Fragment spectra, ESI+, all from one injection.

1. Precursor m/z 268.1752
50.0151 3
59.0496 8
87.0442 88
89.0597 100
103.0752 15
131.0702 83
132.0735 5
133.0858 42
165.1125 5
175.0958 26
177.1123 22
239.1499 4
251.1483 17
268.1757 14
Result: Composition C11H26NO6+; not identified further. tR 3.6 min.
Annotated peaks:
m/z 59.0496 C3H7O+
m/z 87.0442 C4H7O2+ loss of C7H19NO4
m/z 89.0597 C4H9O2+ loss of C7H17NO4
m/z 103.0752 C5H11O2+ loss of C6H15NO4
m/z 131.0702 C6H11O3+ loss of C5H15NO3
m/z 133.0858 C6H13O3+ loss of C5H13NO3
m/z 165.1125 C7H17O4+ loss of C4H9NO2
m/z 175.0958 C8H15O4+ loss of C3H11NO2
m/z 177.1123 C8H17O4+ loss of C3H9NO2
m/z 251.1483 C11H23O6+ loss of NH3
m/z 268.1757 C11H26NO6+ precursor

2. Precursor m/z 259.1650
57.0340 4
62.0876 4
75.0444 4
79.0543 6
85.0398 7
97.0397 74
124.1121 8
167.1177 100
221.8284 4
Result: Likely formula C12H22N2O4 ([M+H]+, ion C12H23N2O4+). tR 3.9 min.
Annotated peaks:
m/z 57.0340 C3H5O+
m/z 75.0444 C3H7O2+ loss of C9H16N2O2
m/z 79.0543 C6H7+ loss of C6H16N2O4
m/z 85.0398 C3H5N2O+ loss of C9H18O3
m/z 97.0397 C4H5N2O+ loss of C8H18O3
m/z 124.1121 C8H14N+ loss of C4H9NO4
m/z 167.1177 C9H15N2O+ loss of C3H8O3

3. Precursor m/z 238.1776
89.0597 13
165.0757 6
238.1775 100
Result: Composition C12H25NNaO2+; not identified further. This ion alone may not settle the call. tR 5.2 min.

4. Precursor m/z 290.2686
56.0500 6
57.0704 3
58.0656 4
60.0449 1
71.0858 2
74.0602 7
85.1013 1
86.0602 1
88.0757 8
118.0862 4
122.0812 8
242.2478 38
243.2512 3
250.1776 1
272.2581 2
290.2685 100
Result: Likely formula C16H35NO3 ([M+H]+, ion C16H36NO3+). Class: Organonitrogen compounds. tR 5.8 min.
Annotated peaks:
m/z 56.0500 C3H6N+
m/z 57.0704 C4H9+
m/z 58.0656 C3H8N+
m/z 71.0858 C5H11+
m/z 74.0602 C3H8NO+
m/z 88.0757 C4H10NO+
m/z 118.0862 C5H12NO2+ loss of C11H24O
m/z 122.0812 C4H12NO3+ loss of C12H24
m/z 242.2478 C15H32NO+ loss of CH4O2
m/z 272.2581 C16H34NO2+ loss of H2O
m/z 290.2685 C16H36NO3+ precursor
Chance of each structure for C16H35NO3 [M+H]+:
N,N-bis(2-hydroxyethyl)dodecan-1-amine oxide, CCCCCCCCCCCC[N+]([O-])(CCO)CCO, p=0.49
none of these, p=0.51

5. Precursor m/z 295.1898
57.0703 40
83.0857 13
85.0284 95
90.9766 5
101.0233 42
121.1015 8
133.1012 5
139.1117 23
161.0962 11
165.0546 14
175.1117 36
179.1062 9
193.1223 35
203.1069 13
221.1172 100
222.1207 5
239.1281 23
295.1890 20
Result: Likely formula C17H26O4 ([M+H]+, ion C17H27O4+). tR 6.5 min.
Annotated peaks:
m/z 57.0703 C4H9+
m/z 83.0857 C6H11+
m/z 85.0284 C4H5O2+
m/z 101.0233 C4H5O3+ loss of C13H22O
m/z 121.1015 C9H13+ loss of C8H14O4
m/z 133.1012 C10H13+ loss of C7H14O4
m/z 139.1117 C9H15O+ loss of C8H12O3
m/z 161.0962 C11H13O+ loss of C6H14O3
m/z 165.0546 C9H9O3+ loss of C8H18O
m/z 175.1117 C12H15O+ loss of C5H12O3
m/z 179.1062 C11H15O2+ loss of C6H12O2
m/z 193.1223 C12H17O2+ loss of C5H10O2
m/z 221.1172 C13H17O3+ loss of C4H10O
m/z 239.1281 C13H19O4+ loss of C4H8
m/z 295.1890 C17H27O4+ precursor

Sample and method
Source given for the study: food fermentation metagenome
MS platform: Q Exactive
Preparation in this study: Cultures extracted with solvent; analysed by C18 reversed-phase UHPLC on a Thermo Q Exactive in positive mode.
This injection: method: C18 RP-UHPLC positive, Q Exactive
Title: cheese cultures - Jan 2018
Tags: cheese, bacteria, fungi, untargeted
